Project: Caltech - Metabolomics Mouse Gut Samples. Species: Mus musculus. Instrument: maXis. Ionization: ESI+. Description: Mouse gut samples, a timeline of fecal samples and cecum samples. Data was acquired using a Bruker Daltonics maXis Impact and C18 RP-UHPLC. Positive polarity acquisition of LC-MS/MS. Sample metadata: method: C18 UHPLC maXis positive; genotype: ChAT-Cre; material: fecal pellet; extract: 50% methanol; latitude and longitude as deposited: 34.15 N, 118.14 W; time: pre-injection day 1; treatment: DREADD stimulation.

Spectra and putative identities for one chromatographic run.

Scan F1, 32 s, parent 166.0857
79.056 4
84.958 8
91.050 6
103.053 74 C8H7+ (CH5NO2 lost)
120.080 100 C8H10N+ phenylalanine immonium
121.082 11
Annotation: Phenylalanine, NC(Cc1ccccc1)C(=O)O; C9H11NO2, [M+H]+. No standard was run. (p = 0.94).
Possible structures for C9H11NO2 [M+H]+ (probability): Phenylalanine, NC(Cc1ccccc1)C(=O)O 0.94; something else 0.06

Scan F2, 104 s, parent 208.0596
116.049 19 C8H6N+ (C2H4O4 lost)
134.061 13
144.043 41 C9H6NO+ (CH2O2 + H2O lost)
148.042 4
162.054 100 C9H8NO2+ (CH2O2 lost)
163.059 12
Annotation: C10H10NO4+; most likely C10H9NO4 as [M+H]+. No structure assigned. Class: Indoles and derivatives. (p = 1.00).
Possible structures for C10H9NO4 [M+H]+ (probability): 2-(7-hydroxy-2-oxo-1,3-dihydroindol-3-yl)acetic acid, O=C(O)CC1C(=O)Nc2c(O)cccc21 0.14; 2-(6-hydroxy-2-oxo-1,3-dihydroindol-3-yl)acetic acid, O=C(O)CC1C(=O)Nc2cc(O)ccc21 0.05; 2-(5-hydroxy-2-oxo-1,3-dihydroindol-3-yl)acetic acid, O=C(O)CC1C(=O)Nc2ccc(O)cc21 (in silico) 0.03; something else 0.78

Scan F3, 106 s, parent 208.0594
116.047 19
134.059 16 C8H8NO+ (C2H2O3 lost)
144.044 37 C9H6NO+ (CH2O2 + H2O lost)
148.039 9 C8H6NO2+ (C2H4O2 lost)
162.053 100 C9H8NO2+ (CH2O2 lost)
163.058 14
Annotation: C10H10NO4+; most likely C10H9NO4 as [M+H]+. No structure assigned. Class: Indoles and derivatives. (p = 1.00).
Possible structures for C10H9NO4 [M+H]+ (probability): 2-(7-hydroxy-2-oxo-1,3-dihydroindol-3-yl)acetic acid, O=C(O)CC1C(=O)Nc2c(O)cccc21 0.14; 2-(6-hydroxy-2-oxo-1,3-dihydroindol-3-yl)acetic acid, O=C(O)CC1C(=O)Nc2cc(O)ccc21 0.05; 2-(5-hydroxy-2-oxo-1,3-dihydroindol-3-yl)acetic acid, O=C(O)CC1C(=O)Nc2ccc(O)cc21 (in silico) 0.03; something else 0.78

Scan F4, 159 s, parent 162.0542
89.038 18 C7H5+ (C2H3NO2 lost)
116.049 100 C8H6N+ (CH2O2 lost)
117.052 6
144.043 75 C9H6NO+ (H2O lost)
145.045 13
162.053 58 C9H8NO2+ (precursor)
Annotation: C9H8NO2+; most likely C9H7NO2 as [M+H]+. No structure assigned. (p = 0.98).
Possible structures for C9H7NO2 [M+H]+ (probability): 2,4-Quinolinediol, Oc1cc(O)c2ccccc2n1 0.21; 2,8-Quinolinediol, O=c1ccc2cccc(O)c2[nH]1 0.06; quinoline-2,6-diol, Oc1ccc2nc(O)ccc2c1 0.04; 7-hydroxy-1H-quinolin-2-one, O=c1ccc2ccc(O)cc2[nH]1 0.04; something else 0.65

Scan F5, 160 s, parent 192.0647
104.047 5
107.046 6
118.064 9 C8H8N+ (C2H2O3 lost)
128.048 71 C9H6N+ (CH2O2 + H2O lost)
132.043 21 C8H6NO+ (C2H4O2 lost)
146.059 100 C9H8NO+ (CH2O2 lost)
147.062 11
Annotation: C10H9NO3, seen as [M+H]+. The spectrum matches (2-oxo-2,3-dihydro-1H-indol-3-yl)acetic acid, O=C(O)CC1C(O)=Nc2ccccc21 (MSI level 2).

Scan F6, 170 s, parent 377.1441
159.091 5
172.086 14 C10H10N3+
198.065 6 C11H8N3O+
200.079 6
216.072 6
243.087 100 C12H11N4O2+
244.094 18
359.133 6 C17H19N4O5+ (H2O lost)
377.146 24 C17H21N4O6+ (precursor)
Annotation: Neutral formula C17H20N4O6 ([M+H]+); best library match Riboflavin, SMILES Cc1cc2nc3c(=O)[nH]c(=O)nc-3n(CC(O)C(O)C(O)CO)c2cc1C.

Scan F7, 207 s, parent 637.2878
164.070 12 C9H10NO2+
166.085 18 C9H12NO2+
287.137 13 C16H19N2O3+
307.165 10 C19H21N3O+•
311.139 44 C21H17N3+•
312.146 23 C18H20N2O3+•
313.154 19 C21H19N3+•
337.120 20 C24H17O2+
339.133 14
452.217 100
453.219 37
478.199 27 C31H28NO4+
479.207 15 C31H29NO4+•
619.275 23
Annotation: C33H41N4O9+; most likely C33H40N4O9 as [M+H]+. No structure assigned. (p = 0.94).
Possible structures for C33H40N4O9 [M+H]+ (probability): CC1=C(CCC(=O)O)C(=Cc2[nH]c(CC3NC(=O)C(C(O)CO)=C3C)c(C)c2CCC(=O)O)N=C1C=C1NC(=O)C(C)=C1CCO (in silico) 0.06; Cc1c(C=O)[nH]c(Cc2[nH]c3c(c2C)C(=O)C(C(=O)O)C3c2[nH]c(CC3NC(=O)C(CO)C3C)c(C)c2CCC(=O)O)c1CCO (in silico) 0.04; something else 0.90

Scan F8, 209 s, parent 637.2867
166.085 32 C9H12NO2+
307.167 16 C21H23O2+
311.139 64 C21H17N3+•
312.143 27
313.153 38 C18H21N2O3+
337.118 46 C22H15N3O+•
338.121 21
339.131 37 C19H19N2O4+
452.218 100
453.215 23 C29H29N2O3+
478.198 53 C31H28NO4+
479.206 32 C31H29NO4+•
619.277 31
620.274 18
Annotation: C33H41N4O9+; most likely C33H40N4O9 as [M+H]+. No structure assigned. (p = 0.93).
Possible structures for C33H40N4O9 [M+H]+ (probability): CC1=C(CCC(=O)O)C(=Cc2[nH]c(CC3NC(=O)C(C(O)CO)=C3C)c(C)c2CCC(=O)O)N=C1C=C1NC(=O)C(C)=C1CCO (in silico) 0.06; Cc1c(C=O)[nH]c(Cc2[nH]c3c(c2C)C(=O)C(C(=O)O)C3c2[nH]c(CC3NC(=O)C(CO)C3C)c(C)c2CCC(=O)O)c1CCO (in silico) 0.04; something else 0.90

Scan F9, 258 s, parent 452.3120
107.085 3 C8H11+
110.070 50 C5H8N3+
112.085 6 C5H10N3+
140.069 4 C7H10NO2+
144.101 6 C7H14NO2+
145.102 6
148.119 3
156.076 33 C6H10N3O2+
159.111 4 C7H15N2O2+
173.131 10 C13H17+
406.304 38 C23H40N3O3+ (CH2O2 lost)
407.309 9
408.306 3
452.311 100 C24H42N3O5+ (precursor)
Annotation: C24H42N3O5+; most likely C24H41N3O5 as [M+H]+. No structure assigned. (p = 0.92).
Possible structures for C24H41N3O5 [M+H]+ (probability): O=C(O)CCCCCCCCCCCCCCCCC(=O)NC(Cc1cnc[nH]1)C(=O)O (in silico) 0.12; O=C(CCCCCCCC1OC1CCCCCCCCO)NC(Cc1cnc[nH]1)C(=O)O (in silico) 0.04; something else 0.84

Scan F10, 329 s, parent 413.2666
133.100 6 C10H13+
135.114 7
211.147 6 C16H19+
263.197 5 C15H28NaO2+
413.264 100 C24H38NaO4+ (precursor)
Annotation: Ion formula C24H38NaO4+; adduct and structure open. (p = 0.92)

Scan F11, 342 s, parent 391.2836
145.100 61 C11H13+
147.116 21 C11H15+
149.131 27 C11H17+
159.115 16 C12H15+
161.131 14 C12H17+
199.148 25 C15H19+
201.162 21 C15H21+
213.163 18 C16H21+
215.178 21 C16H23+
309.257 100 C23H33+ (CH6O4 lost)
310.260 27
337.253 21
355.262 51
356.265 15
Annotation: [M+H]+ of 12-Ketolithocholic acid (C24H38O4); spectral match. CC(CCC(=O)O)C1CCC2C3CCC4CC(O)CCC4(C)C3CC(=O)C12C

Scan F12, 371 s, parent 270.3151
102.126 2
184.205 3 C12H26N+ (C6H14 lost)
186.221 31 C12H28N+ (C6H12 lost)
187.226 5
270.315 100 C18H40N+ (precursor)
Annotation: Ion formula C18H40N+; adduct and structure open. (p = 1.00)

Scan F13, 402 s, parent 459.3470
95.084 28 C7H11+
119.084 33
145.100 48 C11H13+
159.117 28 C12H15+
173.132 40 C13H17+
175.148 43 C13H19+
177.163 100 C13H21+
187.147 96 C14H19+
189.163 32 C14H21+
201.163 84 C15H21+
203.179 37 C15H23+
233.153 89 C15H21O2+
247.168 69 C16H23O2+
423.325 27
Annotation: C29H47O4+; most likely C29H46O4 as [M+H]+. No structure assigned. Class: Prenol lipids. (p = 0.98)

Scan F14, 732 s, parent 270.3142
88.074 4
100.075 9
186.220 35 C12H28N+ (C6H12 lost)
187.223 6
254.246 7
256.265 5
270.315 100 C18H40N+ (precursor)
Annotation: Ion formula C18H40N+; adduct and structure open. Class: Organonitrogen compounds. (p = 1.00)
